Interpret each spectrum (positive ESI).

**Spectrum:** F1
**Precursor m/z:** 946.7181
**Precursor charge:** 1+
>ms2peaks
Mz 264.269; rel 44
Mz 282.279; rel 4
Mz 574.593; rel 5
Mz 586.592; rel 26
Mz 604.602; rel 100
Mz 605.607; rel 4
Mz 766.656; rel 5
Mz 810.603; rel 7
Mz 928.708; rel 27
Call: Fragments: 928.708 C52H98NO12+, 766.656 C46H88NO7+, 604.602 C40H78NO2+, 586.592 C40H76NO+, 574.593 C39H76NO+, 264.269 C18H34N+. Ion C52H100NO13+, likely [M+H]+ of C52H99NO13; structure open. RT 8.0 min. Collision energy 23.

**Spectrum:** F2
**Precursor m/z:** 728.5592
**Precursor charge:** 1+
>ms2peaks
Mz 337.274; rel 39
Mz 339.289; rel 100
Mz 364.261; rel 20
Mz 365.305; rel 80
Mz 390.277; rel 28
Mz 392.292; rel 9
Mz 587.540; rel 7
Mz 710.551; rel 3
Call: Ion C41H79NO7P+, likely [M+H]+ of C41H78NO7P; structure open. RT 8.0 min. Collision energy 23.

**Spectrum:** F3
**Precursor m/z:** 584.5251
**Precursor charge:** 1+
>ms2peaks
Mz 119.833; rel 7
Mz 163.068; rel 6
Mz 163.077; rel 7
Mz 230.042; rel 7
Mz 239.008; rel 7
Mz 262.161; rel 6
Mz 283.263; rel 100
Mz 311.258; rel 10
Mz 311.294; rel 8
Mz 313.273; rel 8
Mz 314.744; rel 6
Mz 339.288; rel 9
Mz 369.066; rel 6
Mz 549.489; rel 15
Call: Fragment formulas: 311.258 C19H35O3+, 283.263 C18H35O2+. Ion C35H70NO5+, likely [M+NH4]+ of C35H66O5; structure open. Likely class: Glycerolipids. RT 8.1 min. Collision energy 23.

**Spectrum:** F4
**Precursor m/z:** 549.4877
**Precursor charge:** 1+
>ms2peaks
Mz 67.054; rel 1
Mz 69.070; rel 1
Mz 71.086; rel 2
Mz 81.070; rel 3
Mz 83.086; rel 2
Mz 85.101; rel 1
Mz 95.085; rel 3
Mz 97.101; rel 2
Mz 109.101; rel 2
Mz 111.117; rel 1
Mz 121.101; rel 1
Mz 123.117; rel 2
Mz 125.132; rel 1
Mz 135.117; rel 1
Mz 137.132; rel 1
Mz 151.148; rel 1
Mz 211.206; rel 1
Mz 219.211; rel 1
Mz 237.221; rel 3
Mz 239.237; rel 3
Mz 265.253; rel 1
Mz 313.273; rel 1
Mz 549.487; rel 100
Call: Main product ions: 239.237 C16H31O+, 237.221 C16H29O+, 81.070 C6H9+. Ion C35H65O4+, likely [M+H-H2O]+ of C35H66O5; structure open. RT 8.1 min. Collision energy 23.

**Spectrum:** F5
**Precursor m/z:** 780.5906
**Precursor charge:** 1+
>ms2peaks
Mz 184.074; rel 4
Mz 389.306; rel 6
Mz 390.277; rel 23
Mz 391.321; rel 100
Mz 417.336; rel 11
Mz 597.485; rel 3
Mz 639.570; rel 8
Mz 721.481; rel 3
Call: Peaks explained: 639.570 C43H75O3+, 417.336 C27H45O3+, 391.321 C25H43O3+, 390.277 C20H41NO4P+, 389.306 C25H41O3+. Ion C45H83NO7P+, likely [M+H]+ of C45H82NO7P; structure open. RT 8.2 min. Collision energy 23.

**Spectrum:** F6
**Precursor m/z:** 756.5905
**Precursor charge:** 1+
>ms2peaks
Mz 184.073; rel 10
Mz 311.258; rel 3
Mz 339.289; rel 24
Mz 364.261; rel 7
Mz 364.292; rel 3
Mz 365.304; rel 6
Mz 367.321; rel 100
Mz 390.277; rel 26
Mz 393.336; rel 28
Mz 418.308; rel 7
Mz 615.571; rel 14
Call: Composition C43H83NO7P+; not identified further. RT 8.3 min. Collision energy 23.

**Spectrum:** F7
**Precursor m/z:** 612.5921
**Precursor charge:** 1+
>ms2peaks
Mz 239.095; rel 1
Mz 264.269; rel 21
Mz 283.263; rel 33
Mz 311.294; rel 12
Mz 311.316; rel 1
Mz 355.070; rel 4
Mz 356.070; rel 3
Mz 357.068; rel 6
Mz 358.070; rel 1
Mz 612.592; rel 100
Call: Assigned ions: 311.294 C20H39O2+, 283.263 C18H35O2+, 264.269 C18H34N+. Composition C38H78NO4+; not identified further. RT 8.3 min. Collision energy 23.

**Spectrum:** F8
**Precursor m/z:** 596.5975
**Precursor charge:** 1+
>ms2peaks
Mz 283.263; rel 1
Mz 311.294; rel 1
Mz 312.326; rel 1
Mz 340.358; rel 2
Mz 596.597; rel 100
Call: Fragments: 340.358 C22H46NO+, 312.326 C20H42NO+, 311.294 C20H39O2+, 283.263 C18H35O2+. Composition C38H78NO3+; not identified further. RT 8.4 min. Collision energy 23.

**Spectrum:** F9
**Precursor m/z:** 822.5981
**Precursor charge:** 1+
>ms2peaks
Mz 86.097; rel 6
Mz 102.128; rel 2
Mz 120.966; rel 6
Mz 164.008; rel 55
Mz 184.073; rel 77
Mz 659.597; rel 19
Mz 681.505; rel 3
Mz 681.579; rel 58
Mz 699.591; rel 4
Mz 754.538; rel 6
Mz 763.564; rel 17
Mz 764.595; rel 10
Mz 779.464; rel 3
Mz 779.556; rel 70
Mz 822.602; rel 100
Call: Peaks explained: 779.556 C43H81NaO8P+, 659.597 C43H79O4+, 164.008 C2H8NNaO4P+. Composition C45H86NNaO8P+; not identified further. Likely class: Glycerophospholipids. RT 8.5 min. Collision energy 23.

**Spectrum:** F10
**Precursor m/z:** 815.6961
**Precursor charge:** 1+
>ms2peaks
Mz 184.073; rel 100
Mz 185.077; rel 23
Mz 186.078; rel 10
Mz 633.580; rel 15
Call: Lipid SM 42:1;O2 (C47H95N2O6P, [M+H]+); chains and positions are not fixed. RT 8.5 min. Collision energy 23.

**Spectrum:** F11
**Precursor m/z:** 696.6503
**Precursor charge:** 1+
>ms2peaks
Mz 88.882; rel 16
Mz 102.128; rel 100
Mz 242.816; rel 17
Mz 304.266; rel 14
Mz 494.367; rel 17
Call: Composition C43H86NO5+; not identified further. RT 8.5 min. Collision energy 23.

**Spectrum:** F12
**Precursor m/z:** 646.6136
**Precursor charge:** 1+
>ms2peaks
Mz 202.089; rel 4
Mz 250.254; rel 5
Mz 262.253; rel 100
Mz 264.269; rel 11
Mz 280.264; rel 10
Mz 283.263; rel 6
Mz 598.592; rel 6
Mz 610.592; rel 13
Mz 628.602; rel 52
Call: Fragments: 628.602 C42H78NO2+, 610.592 C42H76NO+, 264.269 C18H34N+, 262.253 C18H32N+. Ion C42H80NO3+, likely [M+H]+ of C42H79NO3; structure open. RT 8.6 min. Collision energy 23.

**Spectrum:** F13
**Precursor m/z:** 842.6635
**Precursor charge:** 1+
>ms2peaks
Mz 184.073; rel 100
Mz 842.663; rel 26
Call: Lipid PC 40:2 (C48H92NO8P, [M+H]+); chains and positions are not fixed. RT 8.7 min. Collision energy 23.

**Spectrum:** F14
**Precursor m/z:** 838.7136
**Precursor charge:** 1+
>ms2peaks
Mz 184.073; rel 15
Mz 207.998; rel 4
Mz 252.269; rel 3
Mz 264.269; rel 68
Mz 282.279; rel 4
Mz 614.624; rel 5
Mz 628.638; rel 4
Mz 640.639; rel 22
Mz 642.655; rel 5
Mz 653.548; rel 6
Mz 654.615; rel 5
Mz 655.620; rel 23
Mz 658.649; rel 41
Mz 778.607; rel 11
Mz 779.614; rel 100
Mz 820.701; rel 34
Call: Main product ions: 820.701 C50H94NO7+, 658.649 C44H84NO2+, 264.269 C18H34N+. Fragments are those of a hexosylceramide. Mass fits HexCer 18:1;O2/26:1, C50H95NO8, as [M+H]+. Double-bond positions are not determined. RT 8.7 min. Collision energy 23.

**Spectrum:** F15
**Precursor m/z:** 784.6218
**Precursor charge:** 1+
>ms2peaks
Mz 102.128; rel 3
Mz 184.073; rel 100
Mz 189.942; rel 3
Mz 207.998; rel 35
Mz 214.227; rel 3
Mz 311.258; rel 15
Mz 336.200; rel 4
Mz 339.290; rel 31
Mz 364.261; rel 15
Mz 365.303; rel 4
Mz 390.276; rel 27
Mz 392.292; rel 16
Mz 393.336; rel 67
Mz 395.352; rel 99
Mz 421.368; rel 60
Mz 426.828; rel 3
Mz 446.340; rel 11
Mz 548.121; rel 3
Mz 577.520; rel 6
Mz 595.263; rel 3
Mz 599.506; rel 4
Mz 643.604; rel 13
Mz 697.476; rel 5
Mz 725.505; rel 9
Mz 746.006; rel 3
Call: Peaks explained: 395.352 C25H47O3+, 184.073 C5H15NO4P+. Composition C45H87NO7P+; not identified further. RT 8.8 min. Collision energy 23.

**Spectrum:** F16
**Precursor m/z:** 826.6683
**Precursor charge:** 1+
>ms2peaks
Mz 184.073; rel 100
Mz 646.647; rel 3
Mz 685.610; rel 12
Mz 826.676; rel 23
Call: Level 3: PC O-40:3 | C48H92NO7P | [M+H]+. RT 8.8 min. Collision energy 23.

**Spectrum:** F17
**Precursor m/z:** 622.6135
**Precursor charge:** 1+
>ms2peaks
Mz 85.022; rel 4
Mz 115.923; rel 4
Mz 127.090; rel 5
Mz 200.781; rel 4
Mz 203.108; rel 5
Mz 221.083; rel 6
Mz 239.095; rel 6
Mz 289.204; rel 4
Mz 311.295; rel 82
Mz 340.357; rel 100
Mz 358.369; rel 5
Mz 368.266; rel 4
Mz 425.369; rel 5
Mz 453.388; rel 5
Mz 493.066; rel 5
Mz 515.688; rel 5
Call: Peaks explained: 340.357 C22H46NO+, 311.295 C20H39O2+. Composition C40H80NO3+; not identified further. RT 8.9 min. Collision energy 23.

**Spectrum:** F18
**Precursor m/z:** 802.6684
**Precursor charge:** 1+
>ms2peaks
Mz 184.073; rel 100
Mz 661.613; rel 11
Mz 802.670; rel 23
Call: Assigned ions: 661.613 C43H81O4+, 184.073 C5H15NO4P+. Ion C46H93NO7P+, likely [M+H]+ of C46H92NO7P; structure open. RT 9.0 min. Collision energy 23.

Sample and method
Organism: Homo sapiens
Mass spectrometer: Thermo Orbitrap Exploris 240
Sample: material: cultured fibroblast cells; strain: HFF-hTERT fibroblasts; treatment: HCMV infection (TB40/E-GFP); time: 72 hours post infection
Dataset: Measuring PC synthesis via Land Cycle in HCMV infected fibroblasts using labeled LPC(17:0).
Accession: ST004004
